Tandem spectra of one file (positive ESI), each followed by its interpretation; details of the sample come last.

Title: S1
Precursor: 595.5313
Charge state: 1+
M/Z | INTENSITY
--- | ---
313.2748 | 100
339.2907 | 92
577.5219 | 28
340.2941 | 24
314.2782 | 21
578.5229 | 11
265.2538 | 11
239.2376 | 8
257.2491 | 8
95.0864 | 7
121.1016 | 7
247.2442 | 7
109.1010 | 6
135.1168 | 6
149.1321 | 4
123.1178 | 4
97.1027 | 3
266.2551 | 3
Tentative composition C37H71O5+. RT = 11.0 min.
Peak formulas, by exact mass: 95.0864 C7H11+ | 109.1010 C8H13+ | 121.1016 C9H13+ | 135.1168 C10H15+ | 149.1321 C11H17+ | 239.2376 C16H31O+ | 257.2491 C16H33O2+ | 265.2538 C18H33O+ | 313.2748 C19H37O3+ | 339.2907 C21H39O3+ | 577.5219 C37H69O4+ (H2O lost)

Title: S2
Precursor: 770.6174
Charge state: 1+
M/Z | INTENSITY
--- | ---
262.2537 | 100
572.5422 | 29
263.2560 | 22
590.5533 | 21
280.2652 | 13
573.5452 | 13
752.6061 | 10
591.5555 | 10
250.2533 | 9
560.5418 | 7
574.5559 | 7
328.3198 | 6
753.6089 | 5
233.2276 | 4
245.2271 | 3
Lipid HexCer 38:2;O3 (C44H83NO9, [M+H]+); chains and positions are not fixed. (p = 0.99). RT = 11.1 min.
Peak formulas, by exact mass: 233.2276 C17H29+ | 250.2533 C17H32N+ | 262.2537 C18H32N+ | 280.2652 C18H34NO+ | 560.5418 C37H70NO2+ | 572.5422 C38H70NO2+ | 574.5559 C38H72NO2+ | 590.5533 C38H72NO3+ | 752.6061 C44H82NO8+ (H2O lost)

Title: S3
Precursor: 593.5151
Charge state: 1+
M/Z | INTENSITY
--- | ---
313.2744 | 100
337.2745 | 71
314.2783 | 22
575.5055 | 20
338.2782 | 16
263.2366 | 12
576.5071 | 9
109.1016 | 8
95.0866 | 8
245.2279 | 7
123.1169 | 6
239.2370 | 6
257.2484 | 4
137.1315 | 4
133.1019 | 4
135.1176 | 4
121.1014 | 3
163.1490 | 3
Likely formula C37H68O5 ([M+H]+, ion C37H69O5+). Class: Glycerolipids. (p = 1.00). RT = 10.6 min.
Peak formulas, by exact mass: 95.0866 C7H11+ | 109.1016 C8H13+ | 123.1169 C9H15+ | 239.2370 C16H31O+ | 245.2279 C18H29+ | 263.2366 C18H31O+ | 313.2744 C19H37O3+ | 337.2745 C21H37O3+ | 575.5055 C37H67O4+ (H2O lost)

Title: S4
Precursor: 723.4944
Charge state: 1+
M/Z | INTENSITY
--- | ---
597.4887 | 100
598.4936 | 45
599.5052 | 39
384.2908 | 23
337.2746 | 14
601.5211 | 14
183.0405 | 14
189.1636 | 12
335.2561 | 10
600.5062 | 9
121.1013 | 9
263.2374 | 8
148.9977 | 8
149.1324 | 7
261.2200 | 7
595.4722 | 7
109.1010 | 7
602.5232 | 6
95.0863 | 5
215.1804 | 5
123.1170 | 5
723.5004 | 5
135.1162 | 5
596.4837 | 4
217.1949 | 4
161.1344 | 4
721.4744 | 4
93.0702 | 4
Likely formula C41H71O8P ([M+H]+, ion C41H72O8P+). (p = 0.96). RT = 10.8 min.
Peak formulas, by exact mass: 95.0863 C7H11+ | 109.1010 C8H13+ | 121.1013 C9H13+ | 123.1170 C9H15+ | 149.1324 C11H17+ | 189.1636 C14H21+ | 215.1804 C16H23+ | 217.1949 C16H25+ | 263.2374 C18H31O+ | 337.2746 C21H37O3+ | 599.5052 C39H67O4+ | 601.5211 C39H69O4+ | 723.5004 C41H72O8P+ precursor
Possible structures for C41H71O8P [M+H]+ (probability): CCC=CCC=CCC=CCCCCCCCC(=O)OC(COC(=O)CCCCCCCC=CCC=CCCCCC)COP(=O)(O)OCC (0.30) | none of these (0.70)

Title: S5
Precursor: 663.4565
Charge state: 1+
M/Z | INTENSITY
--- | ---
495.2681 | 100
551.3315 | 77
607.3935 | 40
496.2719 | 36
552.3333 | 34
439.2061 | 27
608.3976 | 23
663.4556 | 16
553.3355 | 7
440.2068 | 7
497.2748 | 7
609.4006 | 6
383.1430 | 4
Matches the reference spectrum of Tris(2,4-di-tert-butylphenyl)phosphate. Formula C42H63O4P, ion [M+H]+, structure CC(C)(C)c1ccc(OP(=O)(Oc2ccc(C(C)(C)C)cc2C(C)(C)C)Oc2ccc(C(C)(C)C)cc2C(C)(C)C)c(C(C)(C)C)c1. (Organic acids and derivatives / Organic phosphoric acids and derivatives). RT = 11.9 min.
Peak formulas, by exact mass: 383.1430 C22H24O4P+ | 439.2061 C26H32O4P+ | 495.2681 C30H40O4P+ | 551.3315 C34H48O4P+ | 607.3935 C38H56O4P+ (C4H8 lost) | 663.4556 C42H64O4P+ precursor

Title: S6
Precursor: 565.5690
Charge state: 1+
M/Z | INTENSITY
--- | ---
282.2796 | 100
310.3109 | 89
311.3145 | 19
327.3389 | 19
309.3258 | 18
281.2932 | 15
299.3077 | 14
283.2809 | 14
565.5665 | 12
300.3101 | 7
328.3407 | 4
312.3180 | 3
Likely formula C36H72N2O2 ([M+H]+, ion C36H73N2O2+). Class: Fatty Acyls. (p = 0.99). RT = 13.1 min.
Peak formulas, by exact mass: 282.2796 C18H36NO+ | 299.3077 C18H39N2O+ | 310.3109 C20H40NO+ | 327.3389 C20H43N2O+ | 565.5665 C36H73N2O2+ precursor
Possible structures for C36H72N2O2 [M+H]+ (probability): N-[2-(hexadecanoylamino)ethyl]octadecanamide, CCCCCCCCCCCCCCCCCC(=O)NCCNC(=O)CCCCCCCCCCCCCCC (0.61) | none of these (0.39)

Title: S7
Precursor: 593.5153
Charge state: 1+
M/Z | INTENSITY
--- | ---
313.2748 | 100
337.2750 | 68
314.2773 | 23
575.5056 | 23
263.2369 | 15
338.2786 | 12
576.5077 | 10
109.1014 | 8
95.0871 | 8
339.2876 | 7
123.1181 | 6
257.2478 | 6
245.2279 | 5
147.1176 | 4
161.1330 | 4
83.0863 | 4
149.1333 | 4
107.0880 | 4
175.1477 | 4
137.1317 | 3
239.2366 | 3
Likely formula C37H68O5 ([M+H]+, ion C37H69O5+). Class: Glycerolipids. (p = 1.00). RT = 11.2 min.
Peak formulas, by exact mass: 109.1014 C8H13+ | 123.1181 C9H15+ | 147.1176 C11H15+ | 245.2279 C18H29+ | 257.2478 C16H33O2+ | 263.2369 C18H31O+ | 313.2748 C19H37O3+ | 337.2750 C21H37O3+ | 575.5056 C37H67O4+ (H2O lost)

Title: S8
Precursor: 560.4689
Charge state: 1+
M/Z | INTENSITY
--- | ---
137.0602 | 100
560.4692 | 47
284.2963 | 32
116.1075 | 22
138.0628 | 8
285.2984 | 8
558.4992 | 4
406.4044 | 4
Tentative composition C35H62NO4+. (p = 0.51). RT = 10.8 min.
Peak formulas, by exact mass: 116.1075 C6H14NO+ | 284.2963 C18H38NO+ | 406.4044 C27H52NO+ | 560.4692 C35H62NO4+ precursor

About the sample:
Source given for the study: food metagenome
Acquired on: maXis
Preparation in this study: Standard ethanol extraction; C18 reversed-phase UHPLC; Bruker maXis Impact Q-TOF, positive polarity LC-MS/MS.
Method: C18 RP-UHPLC, positive mode LC-MS/MS, Bruker maXis Impact
Material: raw ginger
Extract: ethanol
Project: GFOP - Food - Plate2 fruit vegetable
